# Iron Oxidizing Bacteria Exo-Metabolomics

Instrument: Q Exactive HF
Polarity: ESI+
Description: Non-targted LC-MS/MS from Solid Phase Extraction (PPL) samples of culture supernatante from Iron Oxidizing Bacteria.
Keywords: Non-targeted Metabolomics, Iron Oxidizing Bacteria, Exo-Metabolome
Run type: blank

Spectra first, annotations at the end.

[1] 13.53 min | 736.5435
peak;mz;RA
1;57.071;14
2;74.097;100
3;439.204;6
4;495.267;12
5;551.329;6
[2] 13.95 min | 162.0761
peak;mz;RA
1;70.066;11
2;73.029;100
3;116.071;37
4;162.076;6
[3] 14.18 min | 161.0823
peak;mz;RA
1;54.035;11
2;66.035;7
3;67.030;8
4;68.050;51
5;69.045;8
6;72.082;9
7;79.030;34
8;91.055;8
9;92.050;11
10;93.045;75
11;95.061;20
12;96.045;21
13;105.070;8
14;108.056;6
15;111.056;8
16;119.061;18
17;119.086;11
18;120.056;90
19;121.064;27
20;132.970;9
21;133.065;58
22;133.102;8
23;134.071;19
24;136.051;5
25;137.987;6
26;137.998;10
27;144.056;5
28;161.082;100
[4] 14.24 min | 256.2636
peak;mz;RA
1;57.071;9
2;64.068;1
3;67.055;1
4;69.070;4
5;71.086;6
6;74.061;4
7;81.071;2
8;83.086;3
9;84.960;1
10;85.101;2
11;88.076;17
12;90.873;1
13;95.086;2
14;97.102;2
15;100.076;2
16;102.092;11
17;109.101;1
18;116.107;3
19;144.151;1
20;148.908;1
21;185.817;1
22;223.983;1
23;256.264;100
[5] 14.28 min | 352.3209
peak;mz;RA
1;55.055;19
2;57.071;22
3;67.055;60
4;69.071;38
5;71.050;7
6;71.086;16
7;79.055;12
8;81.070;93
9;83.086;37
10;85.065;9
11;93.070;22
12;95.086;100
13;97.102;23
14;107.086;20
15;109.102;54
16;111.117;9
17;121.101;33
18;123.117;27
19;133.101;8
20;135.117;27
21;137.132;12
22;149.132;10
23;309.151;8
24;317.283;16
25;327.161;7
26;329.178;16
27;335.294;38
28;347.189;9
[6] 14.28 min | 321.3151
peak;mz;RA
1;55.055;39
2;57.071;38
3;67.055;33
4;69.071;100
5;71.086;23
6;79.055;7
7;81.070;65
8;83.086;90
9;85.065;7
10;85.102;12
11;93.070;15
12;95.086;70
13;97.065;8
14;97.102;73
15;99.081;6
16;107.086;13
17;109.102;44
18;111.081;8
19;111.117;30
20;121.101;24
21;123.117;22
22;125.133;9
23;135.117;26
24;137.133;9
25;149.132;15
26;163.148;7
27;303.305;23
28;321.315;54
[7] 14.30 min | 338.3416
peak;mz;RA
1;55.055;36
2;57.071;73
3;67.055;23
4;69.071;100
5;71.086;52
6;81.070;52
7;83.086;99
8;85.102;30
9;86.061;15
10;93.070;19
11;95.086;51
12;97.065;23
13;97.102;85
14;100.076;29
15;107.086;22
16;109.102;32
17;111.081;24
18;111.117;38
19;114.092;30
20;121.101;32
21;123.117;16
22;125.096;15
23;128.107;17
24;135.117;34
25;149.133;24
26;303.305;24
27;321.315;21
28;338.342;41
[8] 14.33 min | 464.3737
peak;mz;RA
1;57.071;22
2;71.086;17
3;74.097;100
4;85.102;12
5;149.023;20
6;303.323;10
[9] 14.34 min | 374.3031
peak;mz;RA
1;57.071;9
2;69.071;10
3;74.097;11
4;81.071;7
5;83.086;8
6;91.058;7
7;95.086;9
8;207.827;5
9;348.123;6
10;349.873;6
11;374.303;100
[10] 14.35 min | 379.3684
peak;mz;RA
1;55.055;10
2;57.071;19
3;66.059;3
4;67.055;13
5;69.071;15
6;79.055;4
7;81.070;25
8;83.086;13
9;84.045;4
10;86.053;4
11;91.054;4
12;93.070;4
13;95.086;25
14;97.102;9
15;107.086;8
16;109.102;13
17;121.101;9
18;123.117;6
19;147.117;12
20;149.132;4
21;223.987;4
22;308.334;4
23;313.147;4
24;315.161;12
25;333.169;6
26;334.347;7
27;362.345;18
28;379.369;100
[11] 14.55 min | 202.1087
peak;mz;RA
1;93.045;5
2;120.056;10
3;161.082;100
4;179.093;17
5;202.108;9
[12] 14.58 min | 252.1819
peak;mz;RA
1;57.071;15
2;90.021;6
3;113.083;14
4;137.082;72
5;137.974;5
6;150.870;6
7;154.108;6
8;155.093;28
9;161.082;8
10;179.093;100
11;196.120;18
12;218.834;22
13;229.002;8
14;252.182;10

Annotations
1 (736.5435): Unassigned.
2 (162.0761): Composition C6H12NO4+; not identified further.
3 (161.0823): Main product ions: 134.071 C7H8N3+, 120.056 C6H6N3+, 95.061 C5H7N2+, 93.045 C5H5N2+, 79.030 C4H3N2+, 68.050 C4H6N+. Composition C8H9N4+; not identified further.
4 (256.2636): Putatively Palmitamide (C16H33NO, [M+H]+): CCCCCCCCCCCCCCCC(N)=O The spectrum does not place double bonds or branches. (Lipids and lipid-like molecules / Fatty Acyls)
5 (352.3209): Main product ions: 95.086 C7H11+, 81.070 C6H9+, 67.055 C5H7+. Composition C22H42NO2+; not identified further. Class: Fatty Acyls.
6 (321.3151): Composition C22H41O+; not identified further. Class: Fatty Acyls. Possibly formed in the source. Possibly an in-source product of 7.
7 (338.3416): Composition C22H44NO+; not identified further. Class: Fatty Acyls. Possibly formed in the source.
8 (464.3737): Ion formula probably C28H50NO4+.
9 (374.3031): Composition C22H41NNaO2+; not identified further. Another ion of the same compound would help confirm this.
10 (379.3684): Composition C24H47N2O+; not identified further.
11 (202.1087): Fragments: 161.082 C8H9N4+, 120.056 C6H6N3+. Composition C10H12N5+; not identified further.
12 (252.1819): C12H22N5O+; most likely C12H21N5O as [M+H]+. No structure assigned.
